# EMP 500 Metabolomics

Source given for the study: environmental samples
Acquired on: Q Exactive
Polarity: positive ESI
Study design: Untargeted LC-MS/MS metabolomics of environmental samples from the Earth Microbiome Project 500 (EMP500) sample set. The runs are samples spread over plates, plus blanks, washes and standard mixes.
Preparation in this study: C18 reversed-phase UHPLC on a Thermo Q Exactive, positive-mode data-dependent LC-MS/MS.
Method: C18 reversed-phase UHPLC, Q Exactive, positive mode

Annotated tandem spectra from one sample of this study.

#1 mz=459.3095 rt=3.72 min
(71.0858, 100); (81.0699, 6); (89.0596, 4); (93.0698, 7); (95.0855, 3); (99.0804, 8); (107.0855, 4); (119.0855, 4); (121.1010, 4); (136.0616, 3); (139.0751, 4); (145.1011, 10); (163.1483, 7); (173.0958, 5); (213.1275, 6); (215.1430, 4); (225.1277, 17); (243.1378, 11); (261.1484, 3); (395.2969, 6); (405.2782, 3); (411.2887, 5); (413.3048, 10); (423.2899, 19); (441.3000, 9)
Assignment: Composition C28H43O5+; not identified further. Estimated probability 0.99.
Annotated peaks: 71.0858 C5H11+; 81.0699 C6H9+; 93.0698 C7H9+; 99.0804 C6H11O+; 107.0855 C8H11+; 119.0855 C9H11+; 145.1011 C11H13+; 163.1483 C12H19+; 173.0958 C12H13O+; 213.1275 C15H17O+; 225.1277 C16H17O+; 243.1378 C16H19O2+; 395.2969 C27H39O2+ loss of CH2O2 + H2O; 411.2887 C27H39O3+ loss of CH4O2; 413.3048 C27H41O3+ loss of CH2O2; 423.2899 C28H39O3+ loss of 2 H2O; 441.3000 C28H41O4+ loss of H2O

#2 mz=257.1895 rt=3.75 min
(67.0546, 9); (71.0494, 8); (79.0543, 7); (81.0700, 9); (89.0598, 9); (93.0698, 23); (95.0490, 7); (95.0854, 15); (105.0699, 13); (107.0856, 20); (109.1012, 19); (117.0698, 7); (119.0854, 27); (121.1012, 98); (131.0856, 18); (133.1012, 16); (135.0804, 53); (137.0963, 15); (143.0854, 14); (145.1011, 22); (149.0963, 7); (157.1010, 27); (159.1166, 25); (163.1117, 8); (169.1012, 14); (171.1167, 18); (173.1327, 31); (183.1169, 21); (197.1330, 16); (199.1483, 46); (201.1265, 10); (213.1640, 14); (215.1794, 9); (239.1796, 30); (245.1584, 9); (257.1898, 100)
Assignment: Composition C18H25O+; not identified further. Likely class: Prenol lipids. Estimated probability 1.00.
Annotated peaks: 67.0546 C5H7+; 71.0494 C4H7O+; 79.0543 C6H7+; 81.0700 C6H9+; 93.0698 C7H9+; 95.0490 C6H7O+; 95.0854 C7H11+; 105.0699 C8H9+; 107.0856 C8H11+; 109.1012 C8H13+; 117.0698 C9H9+; 119.0854 C9H11+; 121.1012 C9H13+; 131.0856 C10H11+; 133.1012 C10H13+; 135.0804 C9H11O+; 137.0963 C9H13O+; 143.0854 C11H11+; 145.1011 C11H13+; 149.0963 C10H13O+; 157.1010 C12H13+; 159.1166 C12H15+ loss of C6H10O; 163.1117 C11H15O+ loss of C7H10; 169.1012 C13H13+ loss of C5H12O; 171.1167 C13H15+ loss of C5H10O; 173.1327 C13H17+ loss of C5H8O; 183.1169 C14H15+ loss of C4H10O; 197.1330 C15H17+ loss of C3H8O; 199.1483 C15H19+ loss of C3H6O; 201.1265 C14H17O+ loss of C4H8; 213.1640 C16H21+ loss of C2H4O; 215.1794 C16H23+ loss of C2H2O; 239.1796 C18H23+ loss of H2O; 257.1898 C18H25O+ precursor

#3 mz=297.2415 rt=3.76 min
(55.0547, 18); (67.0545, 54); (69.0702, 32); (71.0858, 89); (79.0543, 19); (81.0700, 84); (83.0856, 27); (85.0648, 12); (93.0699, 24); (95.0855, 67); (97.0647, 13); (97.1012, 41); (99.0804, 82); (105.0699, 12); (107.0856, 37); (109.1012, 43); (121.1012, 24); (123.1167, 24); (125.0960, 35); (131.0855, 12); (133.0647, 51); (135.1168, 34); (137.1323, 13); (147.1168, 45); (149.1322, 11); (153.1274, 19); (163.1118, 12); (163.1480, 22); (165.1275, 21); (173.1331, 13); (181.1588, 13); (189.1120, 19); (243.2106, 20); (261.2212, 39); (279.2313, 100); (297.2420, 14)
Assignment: Composition C18H33O3+; not identified further. Estimated probability 1.00.
Annotated peaks: 55.0547 C4H7+; 67.0545 C5H7+; 69.0702 C5H9+; 71.0858 C5H11+; 79.0543 C6H7+; 81.0700 C6H9+; 83.0856 C6H11+; 85.0648 C5H9O+; 93.0699 C7H9+; 95.0855 C7H11+; 97.0647 C6H9O+; 97.1012 C7H13+; 99.0804 C6H11O+; 105.0699 C8H9+; 107.0856 C8H11+; 109.1012 C8H13+; 121.1012 C9H13+; 123.1167 C9H15+; 125.0960 C8H13O+; 131.0855 C10H11+; 133.0647 C9H9O+; 135.1168 C10H15+; 137.1323 C10H17+; 147.1168 C11H15+; 149.1322 C11H17+; 153.1274 C10H17O+; 163.1118 C11H15O+; 163.1480 C12H19+; 165.1275 C11H17O+; 181.1588 C12H21O+; 243.2106 C18H27+ loss of 3 H2O; 261.2212 C18H29O+ loss of 2 H2O; 279.2313 C18H31O2+ loss of H2O; 297.2420 C18H33O3+ precursor

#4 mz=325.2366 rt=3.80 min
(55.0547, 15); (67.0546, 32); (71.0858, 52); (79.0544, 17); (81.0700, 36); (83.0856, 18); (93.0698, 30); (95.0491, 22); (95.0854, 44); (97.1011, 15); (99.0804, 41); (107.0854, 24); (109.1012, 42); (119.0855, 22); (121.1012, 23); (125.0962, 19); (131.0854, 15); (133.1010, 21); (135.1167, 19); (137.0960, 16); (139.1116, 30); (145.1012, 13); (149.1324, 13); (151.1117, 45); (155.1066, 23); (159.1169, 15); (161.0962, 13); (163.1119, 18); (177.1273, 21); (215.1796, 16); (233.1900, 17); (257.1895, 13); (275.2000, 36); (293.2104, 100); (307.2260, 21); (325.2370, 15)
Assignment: Composition C19H33O4+; not identified further. Estimated probability 1.00.
Annotated peaks: 55.0547 C4H7+; 67.0546 C5H7+; 71.0858 C5H11+; 79.0544 C6H7+; 81.0700 C6H9+; 83.0856 C6H11+; 93.0698 C7H9+; 95.0491 C6H7O+; 95.0854 C7H11+; 97.1011 C7H13+; 99.0804 C6H11O+; 107.0854 C8H11+; 109.1012 C8H13+; 119.0855 C9H11+; 121.1012 C9H13+; 125.0962 C8H13O+; 131.0854 C10H11+; 133.1010 C10H13+; 135.1167 C10H15+; 137.0960 C9H13O+; 139.1116 C9H15O+; 145.1012 C11H13+; 149.1324 C11H17+; 151.1117 C10H15O+; 155.1066 C9H15O2+; 159.1169 C12H15+; 161.0962 C11H13O+; 163.1119 C11H15O+; 177.1273 C12H17O+; 215.1796 C16H23+; 233.1900 C16H25O+ loss of C3H8O3; 257.1895 C18H25O+ loss of CH8O3; 275.2000 C18H27O2+ loss of CH6O2; 293.2104 C18H29O3+ loss of CH4O; 307.2260 C19H31O3+ loss of H2O; 325.2370 C19H33O4+ precursor

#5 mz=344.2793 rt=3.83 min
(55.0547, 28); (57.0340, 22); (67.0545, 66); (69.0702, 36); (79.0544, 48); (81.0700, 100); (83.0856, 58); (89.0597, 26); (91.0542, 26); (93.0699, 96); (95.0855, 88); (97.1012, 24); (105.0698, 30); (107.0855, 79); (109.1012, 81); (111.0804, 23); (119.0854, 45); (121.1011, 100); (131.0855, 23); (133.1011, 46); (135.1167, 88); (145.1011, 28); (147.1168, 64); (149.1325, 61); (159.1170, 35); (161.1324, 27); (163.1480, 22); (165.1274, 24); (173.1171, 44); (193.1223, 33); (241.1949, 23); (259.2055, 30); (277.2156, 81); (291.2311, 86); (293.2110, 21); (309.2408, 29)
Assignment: C19H38NO4+; most likely C19H34O4 as [M+NH4]+. No structure assigned. Estimated probability 0.94.
Annotated peaks: 55.0547 C4H7+; 57.0340 C3H5O+; 67.0545 C5H7+; 69.0702 C5H9+; 79.0544 C6H7+; 81.0700 C6H9+; 83.0856 C6H11+; 91.0542 C7H7+; 93.0699 C7H9+; 95.0855 C7H11+; 97.1012 C7H13+; 105.0698 C8H9+; 107.0855 C8H11+; 109.1012 C8H13+; 111.0804 C7H11O+; 119.0854 C9H11+; 121.1011 C9H13+; 131.0855 C10H11+; 133.1011 C10H13+; 135.1167 C10H15+; 145.1011 C11H13+; 147.1168 C11H15+; 149.1325 C11H17+; 159.1170 C12H15+; 161.1324 C12H17+; 163.1480 C12H19+; 165.1274 C11H17O+; 173.1171 C9H17O3+; 241.1949 C18H25+; 259.2055 C18H27O+ loss of CH11NO3; 277.2156 C18H29O2+ loss of CH9NO2; 291.2311 C19H31O2+ loss of 2 H2O + NH3; 309.2408 C19H33O3+ loss of H2O + NH3
